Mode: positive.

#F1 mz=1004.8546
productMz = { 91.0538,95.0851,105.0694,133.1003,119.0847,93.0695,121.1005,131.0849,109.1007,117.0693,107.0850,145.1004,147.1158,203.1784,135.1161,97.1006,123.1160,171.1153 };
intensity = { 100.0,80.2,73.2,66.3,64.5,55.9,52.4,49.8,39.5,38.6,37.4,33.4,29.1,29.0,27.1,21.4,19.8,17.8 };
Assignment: C65H114NO6+; most likely C65H110O6 as [M+NH4]+. No structure assigned. Class: Glycerolipids. Elutes at 4257 s.
Peak assignments: m/z 203.1784 C15H23+; m/z 171.1153 C13H15+; m/z 147.1158 C11H15+; m/z 145.1004 C11H13+; m/z 135.1161 C10H15+; m/z 133.1003 C10H13+; m/z 131.0849 C10H11+; m/z 123.1160 C9H15+; m/z 121.1005 C9H13+; m/z 119.0847 C9H11+; m/z 117.0693 C9H9+; m/z 109.1007 C8H13+; m/z 107.0850 C8H11+; m/z 105.0694 C8H9+; m/z 97.1006 C7H13+; m/z 95.0851 C7H11+; m/z 93.0695 C7H9+; m/z 91.0538 C7H7+

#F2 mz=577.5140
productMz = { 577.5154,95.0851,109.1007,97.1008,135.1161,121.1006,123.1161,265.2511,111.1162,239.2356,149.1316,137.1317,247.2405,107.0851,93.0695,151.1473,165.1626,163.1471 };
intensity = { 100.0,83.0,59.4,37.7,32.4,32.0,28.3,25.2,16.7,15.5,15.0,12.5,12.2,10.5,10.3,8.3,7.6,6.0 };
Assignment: Composition C37H69O4+; not identified further. Class: Glycerolipids. Elutes at 4244 s.
Peak assignments: m/z 577.5154 C37H69O4+ (precursor); m/z 265.2511 C18H33O+; m/z 247.2405 C18H31+; m/z 239.2356 C16H31O+; m/z 165.1626 C12H21+; m/z 163.1471 C12H19+; m/z 151.1473 C11H19+; m/z 149.1316 C11H17+; m/z 137.1317 C10H17+; m/z 135.1161 C10H15+; m/z 123.1161 C9H15+; m/z 121.1006 C9H13+; m/z 111.1162 C8H15+; m/z 109.1007 C8H13+; m/z 107.0851 C8H11+; m/z 97.1008 C7H13+; m/z 95.0851 C7H11+; m/z 93.0695 C7H9+

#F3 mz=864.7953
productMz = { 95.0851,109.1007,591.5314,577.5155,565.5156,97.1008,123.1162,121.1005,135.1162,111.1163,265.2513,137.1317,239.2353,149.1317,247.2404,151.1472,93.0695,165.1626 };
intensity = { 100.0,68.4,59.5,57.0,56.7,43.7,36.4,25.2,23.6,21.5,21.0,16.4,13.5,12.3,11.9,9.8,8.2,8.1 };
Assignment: Level 3: TG 51:1 | C54H102O6 | [M+NH4]+. Only the total of carbons and double bonds is known. Elutes at 4255 s.
Peak assignments: m/z 591.5314 C38H71O4+; m/z 577.5155 C37H69O4+; m/z 565.5156 C36H69O4+; m/z 265.2513 C18H33O+; m/z 247.2404 C18H31+; m/z 239.2353 C16H31O+; m/z 165.1626 C12H21+; m/z 151.1472 C11H19+; m/z 149.1317 C11H17+; m/z 137.1317 C10H17+; m/z 135.1162 C10H15+; m/z 123.1162 C9H15+; m/z 121.1005 C9H13+; m/z 111.1163 C8H15+; m/z 109.1007 C8H13+; m/z 97.1008 C7H13+; m/z 95.0851 C7H11+; m/z 93.0695 C7H9+

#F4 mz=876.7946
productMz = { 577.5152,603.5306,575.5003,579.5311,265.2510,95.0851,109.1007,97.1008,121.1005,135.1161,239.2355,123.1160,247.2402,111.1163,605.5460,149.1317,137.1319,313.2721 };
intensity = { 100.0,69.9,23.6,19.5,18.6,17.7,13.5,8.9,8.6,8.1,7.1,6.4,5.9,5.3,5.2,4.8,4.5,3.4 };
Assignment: triacylglycerol; TG 52:2; C55H102O6; [M+NH4]+. Elutes at 4253 s.
Peak assignments: m/z 605.5460 C39H73O4+; m/z 603.5306 C39H71O4+; m/z 579.5311 C37H71O4+; m/z 577.5152 C37H69O4+; m/z 575.5003 C37H67O4+; m/z 265.2510 C18H33O+; m/z 247.2402 C18H31+; m/z 239.2355 C16H31O+; m/z 149.1317 C11H17+; m/z 137.1319 C10H17+; m/z 135.1161 C10H15+; m/z 123.1160 C9H15+; m/z 121.1005 C9H13+; m/z 111.1163 C8H15+; m/z 109.1007 C8H13+; m/z 97.1008 C7H13+; m/z 95.0851 C7H11+

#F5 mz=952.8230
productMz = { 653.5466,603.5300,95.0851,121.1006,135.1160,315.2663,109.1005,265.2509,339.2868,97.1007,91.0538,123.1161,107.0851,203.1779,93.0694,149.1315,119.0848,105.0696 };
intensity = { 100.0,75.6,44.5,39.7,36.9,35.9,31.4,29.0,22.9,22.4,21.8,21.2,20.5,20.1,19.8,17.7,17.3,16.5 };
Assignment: Lipid: TG 58:6 (C61H106O6, [M+NH4]+). Elutes at 4222 s.
Peak assignments: m/z 653.5466 C43H73O4+; m/z 603.5300 C39H71O4+; m/z 339.2868 C21H39O3+; m/z 315.2663 C22H35O+; m/z 265.2509 C18H33O+; m/z 203.1779 C15H23+; m/z 149.1315 C11H17+; m/z 135.1160 C10H15+; m/z 123.1161 C9H15+; m/z 121.1006 C9H13+; m/z 119.0848 C9H11+; m/z 109.1005 C8H13+; m/z 107.0851 C8H11+; m/z 105.0696 C8H9+; m/z 97.1007 C7H13+; m/z 95.0851 C7H11+; m/z 93.0694 C7H9+; m/z 91.0538 C7H7+

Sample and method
Organism or sample type: Mus musculus
Mass spectrometer: LTQ Orbitrap Velos
Preparation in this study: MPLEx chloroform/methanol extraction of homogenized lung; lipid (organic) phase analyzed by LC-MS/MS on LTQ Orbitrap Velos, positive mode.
Sample metadata: method: lipidomics LC-MS/MS positive mode, LTQ Orbitrap Velos; time: 7 days; material: lung
Data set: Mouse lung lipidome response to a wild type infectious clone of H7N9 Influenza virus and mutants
